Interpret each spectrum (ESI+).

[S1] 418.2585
57.071	16	C4H9+
67.055	6	C5H7+
69.070	11	C5H9+
71.086	9	C5H11+
74.097	100
81.070	15	C6H9+
83.086	5	C6H11+
93.070	10	C7H9+
95.086	15	C7H11+
99.081	13	C6H11O+
101.024	6	C4H5O3+
105.070	7	C8H9+
107.086	11	C8H11+
109.101	10	C8H13+
119.086	9	C9H11+
121.101	11
123.117	5
133.101	9
135.117	7
145.101	7
147.117	6
149.024	6	C8H5O3+
159.117	7
161.133	6	C12H17+
167.086	23	C13H11+
173.132	6
181.101	33	C14H13+
187.112	6	C13H15O+
195.118	9	C15H15+
197.132	45	C15H17+
198.136	7
209.133	24	C16H17+
223.148	70	C17H19+ loss of C7H17NO5
224.152	13
265.195	49	C20H25+ loss of C4H11NO5
266.199	12
Composition C24H36NO5+; not identified further. tR 9.0 min.

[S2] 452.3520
55.055	12	C4H7+
57.071	35	C4H9+
59.050	14	C3H7O+
60.045	31	C2H6NO+
67.055	14	C5H7+
69.070	100	C5H9+
71.086	14	C5H11+
74.097	88	C4H12N+
81.070	39	C6H9+
83.086	33	C6H11+
93.070	19	C7H9+
95.086	31	C7H11+
105.070	13	C8H9+
107.086	23	C8H11+
109.101	22	C8H13+
119.086	15	C9H11+
121.101	21
123.117	13
125.133	13	C9H17+
131.086	10
133.101	19
135.117	12
145.101	11
147.080	18
147.117	13
155.085	14	C12H11+
157.101	19
159.117	15
161.133	10	C12H17+
171.117	9
195.118	9	C15H15+
249.163	20	C19H21+
251.179	26
267.174	11	C19H23O+ loss of C11H23NO
375.304	73	C28H39+ loss of C2H7NO2
376.308	25
Composition C30H46NO2+; not identified further. Another ion of the same compound would help confirm this. tR 9.0 min.

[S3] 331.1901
67.055	7	C5H7+
69.070	10	C5H9+
81.070	19	C6H9+
93.070	15	C7H9+
95.086	20	C7H11+
105.070	10	C8H9+
107.086	22	C8H11+
109.102	18	C8H13+
119.086	12	C9H11+
121.101	20
123.117	10
131.086	7
133.101	12
135.080	9	C9H11O+ loss of C11H16O3
135.117	9
145.101	9
147.080	8
147.117	9
149.096	11	C10H13O+ loss of C10H14O3
157.101	8
159.117	9
161.096	10	C11H13O+ loss of C9H14O3
171.117	7
173.096	7	C12H13O+ loss of C8H14O3
197.133	12	C15H17+ loss of C5H10O4
199.148	8
203.106	33	C13H15O2+ loss of C7H12O2
227.142	8
253.195	9	C19H25+ loss of CH2O4
267.174	10
269.190	17	C19H25O+ loss of CH2O3
271.204	10
285.185	13	C19H25O2+ loss of CH2O2
287.200	16
315.195	19
331.189	100	precursor
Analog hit: 9-hydroxy-1,4a-dimethyl-7-propan-2-yl-2,3,4,9,10,10a-hexahydrophenanthrene-1-carboxylic acid | CC(C)c1ccc2c(c1)C(O)CC1C(C)(C(=O)O)CCCC21C | [M+H]+ | delta +13.9793 | +O -H2. Formula C20H26O4, [M+H]+. Reads as CH2 oxidized to a carbonyl. The link is tentative. tR 9.0 min.

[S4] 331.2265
67.055	13	C5H7+
69.071	16	C5H9+
81.070	27	C6H9+
93.070	23	C7H9+
95.086	31	C7H11+
105.070	15	C8H9+
107.086	33	C8H11+
109.101	25	C8H13+
119.086	20	C9H11+
121.101	30
123.117	11
133.101	18
135.117	15
145.101	15
147.080	15
147.117	14
149.096	16	C10H13O+ loss of C11H18O2
159.117	15
161.096	14	C11H13O+ loss of C10H18O2
163.076	11
163.112	23	C11H15O+ loss of C10H16O2
165.091	23
171.117	11
175.112	11	C12H15O+ loss of C9H16O2
189.127	19	C13H17O+ loss of C8H14O2
199.148	13	C15H19+ loss of C6H12O3
203.107	41
215.143	11	C15H19O+ loss of C6H12O2
227.143	12	C16H19O+ loss of C5H12O2
267.174	14
269.190	31	C19H25O+ loss of C2H6O2
285.184	17
285.221	16	C20H29O+ loss of CH2O2
287.200	32
315.195	33	C20H27O3+ loss of CH4
331.226	100	precursor
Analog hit: 9-hydroxy-1,4a-dimethyl-7-propan-2-yl-2,3,4,9,10,10a-hexahydrophenanthrene-1-carboxylic acid | CC(C)c1ccc2c(c1)C(O)CC1C(C)(C(=O)O)CCCC21C | [M+H]+ | delta +14.0157 | +CH2. So [M+H]+ of C21H30O3. The scaffold is a hypothesis. tR 9.2 min.

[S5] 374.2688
57.071	11
60.045	9
67.055	8
69.070	11
74.097	21
81.070	17	C6H9+
91.054	7	C7H7+
93.070	12	C7H9+
95.086	24	C7H11+
105.070	10	C8H9+
107.086	12	C8H11+
109.101	69	C8H13+
117.070	8
119.086	9	C9H11+
121.101	11
123.117	29
131.086	40
133.101	77
134.104	9
135.117	10
143.085	8	C11H11+
145.101	10
147.117	24
157.101	8
159.117	29
171.117	8
173.132	100
174.136	17
185.132	17	C14H17+ loss of C9H19NO3
199.148	16	C15H19+ loss of C8H17NO3
213.164	12	C16H21+ loss of C7H15NO3
255.211	86	C19H27+ loss of C4H9NO3
256.214	21
312.325	16
315.231	62	C21H31O2+ loss of C2H5NO
316.235	15
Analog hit: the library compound | C=CC1(C)C=C2C(O)CC3C(C)(C(=O)O)CCCC3(C)C2CC1 | [M+CH3CN+H]+ | delta +14.0157 | +CH2. Ion C23H36NO3+, neutral C21H32O3. The scaffold is a hypothesis. tR 9.2 min.

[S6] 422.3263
55.055	16	C4H7+
57.071	33	C4H9+
67.055	17	C5H7+
69.070	90	C5H9+
71.086	13	C5H11+
74.097	100
79.055	12	C6H7+
81.070	49	C6H9+
83.086	34	C6H11+
89.060	14
93.070	29	C7H9+
95.086	48	C7H11+
105.070	21	C8H9+
107.086	39	C8H11+
109.065	12	C7H9O+
109.101	34	C8H13+
119.086	24	C9H11+
121.101	27
123.117	20
131.086	15
133.101	26
135.117	20
145.101	21
147.117	22
149.132	15	C11H17+
157.101	14
159.117	16
161.132	18	C12H17+
163.148	14	C12H19+
171.117	13
173.132	13
187.112	15	C13H15O+
195.117	13	C15H15+
197.133	15	C15H17+
283.204	18
325.215	14
Composition C25H44NO4+; not identified further. tR 9.2 min.

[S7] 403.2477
67.055	5	C5H7+
69.070	6	C5H9+
74.097	6
81.070	21	C6H9+
83.086	3
91.055	4
93.070	5	C7H9+
95.086	10	C7H11+
101.024	5	C4H5O3+
105.070	5	C8H9+
107.086	5	C8H11+
109.101	5	C8H13+
119.086	5	C9H11+
121.101	6
123.117	36
124.120	4
131.086	5
133.065	4
133.101	8
143.085	4
145.101	4
147.080	100
147.116	16
148.084	13
155.085	4
161.132	7	C12H17+
163.112	4	C11H15O+
169.101	5	C13H13+
175.112	7	C12H15O+
185.132	3
189.127	9	C13H17O+
225.163	4
243.174	6	C17H23O+ loss of C7H12O4
267.210	5	C20H27+ loss of C4H8O5
285.221	16	C20H29O+ loss of C4H6O4
286.225	4
Likely formula C24H34O5 ([M+H]+, ion C24H35O5+). Class: Prenol lipids. tR 9.2 min.

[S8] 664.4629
57.071	36	C4H9+
71.086	46	C5H11+
74.097	16
81.070	6	C6H9+
87.045	20	C4H7O2+
89.060	100	C4H9O2+
90.063	5
91.055	4	C7H7+
93.070	7	C7H9+
95.086	8	C7H11+
105.070	5	C8H9+
107.086	8	C8H11+
109.101	6	C8H13+
119.086	7	C9H11+
121.065	17	C8H9O+
121.101	7
131.070	4	C6H11O3+
131.086	4
133.086	45
135.080	4
135.117	4
145.101	4
147.080	16
147.117	4
149.096	8	C10H13O+
159.117	5
163.112	4
165.091	11	C10H13O2+
173.132	5
177.112	9	C8H17O4+
187.112	4	C13H15O+
191.179	4
233.190	19	C16H25O+
277.216	17	C18H29O2+
278.220	4
315.195	4	C20H27O3+
Composition C34H66NO11+; not identified further. tR 9.2 min.

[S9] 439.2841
55.055	30	C4H7+
57.071	29	C4H9+
67.055	27	C5H7+
69.070	100	C5H9+
74.097	67
81.070	75	C6H9+
83.086	56	C6H11+
93.070	37	C7H9+
95.086	96	C7H11+
97.102	18	C7H13+
105.070	23	C8H9+
107.086	51	C8H11+
109.101	48	C8H13+
119.086	36	C9H11+
121.101	43
123.117	22
131.085	19
133.101	30
135.117	35
140.143	32
145.101	25
147.117	30
149.132	22	C11H17+
157.101	20
159.116	21
161.132	29	C12H17+
171.117	18
173.132	74
187.112	20	C13H15O+
191.180	22	C14H23+
225.127	20	C16H17O+
268.145	22
375.269	22	C27H35O+ loss of CH2O2 + H2O
393.278	42
411.289	28
421.273	22
Composition C28H39O4+; not identified further. tR 9.3 min.

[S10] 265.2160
55.055	15	C4H7+
67.055	21	C5H7+ loss of C12H22O2
69.070	33	C5H9+ loss of C12H20O2
71.050	29	C4H7O+ loss of C13H22O
81.070	65	C6H9+ loss of C11H20O2
83.086	20	C6H11+ loss of C11H18O2
93.070	26	C7H9+ loss of C10H20O2
95.086	100	C7H11+ loss of C10H18O2
97.102	16	C7H13+ loss of C10H16O2
105.070	13	C8H9+ loss of C9H20O2
107.086	33	C8H11+ loss of C9H18O2
109.101	70	C8H13+ loss of C9H16O2
119.086	13	C9H11+ loss of C8H18O2
121.101	39
123.117	44
133.101	14
135.117	21
137.132	16	C10H17+ loss of C7H12O2
149.132	14	C11H17+ loss of C6H12O2
155.085	15
159.117	13
169.101	15
171.117	16
181.101	13
183.117	16
185.132	28	C14H17+ loss of C3H12O2
195.116	18
197.132	24
205.195	12	C15H25+ loss of C2H4O2
207.117	12
209.132	13
211.112	16
211.147	12
223.148	15
225.127	22
225.164	14
Composition C17H29O2+; not identified further. Class: Fatty Acyls. tR 9.3 min.

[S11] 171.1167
55.055	5	C4H7+ loss of C9H8
57.034	12
57.070	2
72.045	21
79.055	2
83.086	7	C6H11+ loss of C7H4
89.071	25
91.055	5	C7H7+ loss of C6H8
93.070	3
105.070	5	C8H9+ loss of C5H6
115.054	3
117.070	6	C9H9+ loss of C4H6
118.065	2
119.085	2
122.019	3
128.062	14	C10H8+•
129.070	28	C10H9+ loss of C3H6
130.076	3
131.086	40
132.081	7
132.090	3
141.070	3
142.078	9
143.085	88	C11H11+ loss of C2H4
144.089	11
145.064	3
145.101	12
146.081	6
150.014	4
155.085	2
156.093	25	C12H12+•
157.098	4
158.073	2
158.109	4
159.103	2
171.117	100
Composition C13H15+; not identified further. Co-elutes with S9, which gives this ion as a fragment: possibly formed in the source. tR 9.3 min.

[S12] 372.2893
55.055	2
57.071	12	C4H9+
60.045	3
67.055	3
69.070	4
74.097	100	C4H12N+
75.100	5
81.070	7	C6H9+
83.086	4
93.070	5	C7H9+
95.086	7	C7H11+
105.070	4	C8H9+
107.086	4	C8H11+
109.065	2
109.101	5	C8H13+
119.086	5	C9H11+
121.101	5
123.044	4	C7H7O2+
123.117	2
131.085	2
133.101	4
135.117	2
145.101	3
147.080	2
147.117	4
149.074	4
159.117	3
161.132	8	C12H17+
171.117	3
173.132	3
189.127	13	C13H17O+ loss of C11H21NO
253.195	3
255.210	3
271.206	2
296.260	2
315.196	2
Composition C24H38NO2+; not identified further. tR 9.3 min.

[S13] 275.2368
55.055	19	C4H7+
67.055	29	C5H7+
69.070	43	C5H9+
79.055	24	C6H7+ loss of C13H24O
81.070	65	C6H9+ loss of C13H22O
83.086	21	C6H11+ loss of C13H20O
93.070	65	C7H9+ loss of C12H22O
95.086	100	C7H11+ loss of C12H20O
105.070	30	C8H9+ loss of C11H22O
107.086	63	C8H11+ loss of C11H20O
109.065	21	C7H9O+ loss of C12H22
109.101	69	C8H13+ loss of C11H18O
111.081	18	C7H11O+ loss of C12H20
119.086	38	C9H11+ loss of C10H20O
121.101	58
123.081	26	C8H11O+ loss of C11H20
123.117	31
133.101	37
135.117	40
145.101	18
147.080	17
147.117	34
149.132	31	C11H17+ loss of C8H14O
159.117	18
161.132	31	C12H17+ loss of C7H14O
163.148	19	C12H19+ loss of C7H12O
173.132	21
175.148	17	C13H19+ loss of C6H12O
187.148	21	C14H19+ loss of C5H12O
191.179	24	C14H23+ loss of C5H8O
201.164	19	C15H21+ loss of C4H10O
217.195	17	C16H25+ loss of C3H6O
229.159	18
235.169	22
257.226	35
275.236	52	precursor
Composition C19H31O+; not identified further. tR 9.3 min.

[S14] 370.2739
55.055	12	C4H7+
57.071	26	C4H9+
60.045	7	C2H6NO+
67.055	15	C5H7+
69.070	22	C5H9+
71.086	11	C5H11+
74.097	100	C4H12N+
79.055	8	C6H7+
81.070	33	C6H9+
83.086	23	C6H11+
93.070	14	C7H9+
95.086	34	C7H11+
97.102	18	C7H13+
105.070	10	C8H9+
107.086	19	C8H11+
109.101	23	C8H13+
119.086	12	C9H11+
121.065	10	C8H9O+
121.101	18
123.044	11	C7H7O2+
123.117	11
131.085	8
133.101	14
135.081	14	C9H11O+
135.117	9
145.102	9
147.080	10
147.117	11
159.117	10
161.132	7	C12H17+
171.117	7
173.133	7
187.112	15	C13H15O+ loss of C11H21NO
189.127	7	C13H17O+ loss of C11H19NO
267.174	15	C19H23O+ loss of C5H13NO
297.185	28	C20H25O2+ loss of C4H11N
Composition C24H36NO2+; not identified further. tR 9.3 min.

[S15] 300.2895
57.071	13	C4H9+
62.061	100	C2H8NO+
67.055	5	C5H7+
69.070	7	C5H9+
71.086	10	C5H11+
81.070	12	C6H9+
83.086	6	C6H11+
85.102	5	C6H13+
93.070	6	C7H9+
95.086	15	C7H11+
105.070	5	C8H9+ loss of C10H29NO2
107.086	7	C8H11+ loss of C10H27NO2
109.101	15	C8H13+ loss of C10H25NO2
119.086	7	C9H11+ loss of C9H27NO2
121.101	8
123.117	10
131.086	6
133.101	13
135.117	5
145.101	6
147.080	8
147.117	8
149.096	6
159.117	7
171.117	5
173.132	9
185.132	5
187.112	14
199.148	7
225.164	5
243.174	32
244.178	6
255.210	14
283.205	11
283.263	38
284.266	9
[M+H]+ of NAE 16:0, C18H37NO2 (rule-based lipid annotation). tR 9.3 min.

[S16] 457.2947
55.055	20	C4H7+
57.071	29	C4H9+
67.055	16	C5H7+
69.071	100	C5H9+
74.097	30
81.070	42	C6H9+
83.086	39	C6H11+
93.070	32	C7H9+
95.086	40	C7H11+
97.065	16	C6H9O+
105.070	24	C8H9+
107.086	40	C8H11+
109.065	12	C7H9O+
109.101	26	C8H13+
119.086	32	C9H11+
121.101	30
123.080	11	C8H11O+
123.117	18
131.086	17
133.101	26
135.117	23
145.101	20
147.080	12
147.117	20
149.096	13	C10H13O+
157.101	17
159.080	15	C11H11O+
159.117	21
161.096	12	C11H13O+
161.132	17	C12H17+
163.148	11	C12H19+
173.096	13	C12H13O+
173.132	12
177.091	17	C11H13O2+
187.112	26	C13H15O+
189.092	12	C12H13O2+
Composition C28H41O5+; not identified further. tR 9.4 min.

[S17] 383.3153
55.055	28	C4H7+
57.071	84	C4H9+
67.055	56	C5H7+
69.070	55	C5H9+
71.086	32	C5H11+
74.097	17
79.055	23	C6H7+
81.070	100	C6H9+
83.050	13	C5H7O+
83.086	35	C6H11+
91.055	13	C7H7+
93.070	52	C7H9+
95.086	95	C7H11+
97.065	20	C6H9O+
97.101	17	C7H13+
105.070	25	C8H9+
107.086	45	C8H11+
109.101	52	C8H13+
119.086	21	C9H11+
121.101	53
123.117	24
127.112	17	C8H15O+
131.086	17
133.101	25
135.117	39
141.127	15	C9H17O+
145.101	16
147.117	18
149.132	24	C11H17+
157.101	12
159.117	17
161.132	13	C12H17+
171.117	16
173.133	18
347.294	41	C23H39O2+ loss of 2 H2O
365.304	26
Composition C23H43O4+; not identified further. tR 9.4 min.
Candidates for C23H42O4 [M+H]+, with the chance of each: [(E,2S)-2-hydroxy-4-oxohenicos-12-enyl] acetate, CCCCCCCCC=CCCCCCCCC(=O)CC(O)COC(C)=O, p=0.10; other, p=0.90

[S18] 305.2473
67.055	15	C5H7+
69.070	27	C5H9+
81.070	39	C6H9+
93.070	28	C7H9+
95.086	37	C7H11+
107.086	32	C8H11+ loss of C12H22O2
109.065	19	C7H9O+ loss of C13H24O
109.101	37	C8H13+ loss of C12H20O2
111.117	14	C8H15+ loss of C12H18O2
119.086	13	C9H11+ loss of C11H22O2
121.065	76	C8H9O+ loss of C12H24O
121.101	26
123.081	16	C8H11O+ loss of C12H22O
123.117	48
133.101	18
135.080	18	C9H11O+ loss of C11H22O
135.117	17
147.117	17
149.096	39	C10H13O+ loss of C10H20O
149.132	16	C11H17+ loss of C9H16O2
151.112	35	C10H15O+ loss of C10H18O
159.117	12
161.132	14	C12H17+ loss of C8H16O2
163.148	13	C12H19+ loss of C8H14O2
165.127	17	C11H17O+ loss of C9H16O
173.133	13
177.127	30	C12H17O+ loss of C8H16O
191.143	23	C13H19O+ loss of C7H14O
213.164	16
231.174	72	C16H23O+ loss of C4H10O
249.185	87	C16H25O2+ loss of C4H8
250.188	18
257.226	15	C19H29+ loss of CH4O2
269.226	13	C20H29+ loss of 2 H2O
287.237	44	C20H31O+ loss of H2O
305.247	100	precursor
Likely formula C20H32O2 ([M+H]+, ion C20H33O2+). tR 9.4 min.

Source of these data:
Source given for the study: environmental samples
MS platform: Q Exactive HF
Preparation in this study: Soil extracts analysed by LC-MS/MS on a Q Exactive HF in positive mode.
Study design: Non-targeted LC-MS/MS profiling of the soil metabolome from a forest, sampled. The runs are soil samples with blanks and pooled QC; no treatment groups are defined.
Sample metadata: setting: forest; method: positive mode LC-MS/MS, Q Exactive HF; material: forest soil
Project: Tuebingen Forest Soil Meta-Metabolome
Tags: Soil, Meta-Metabolome
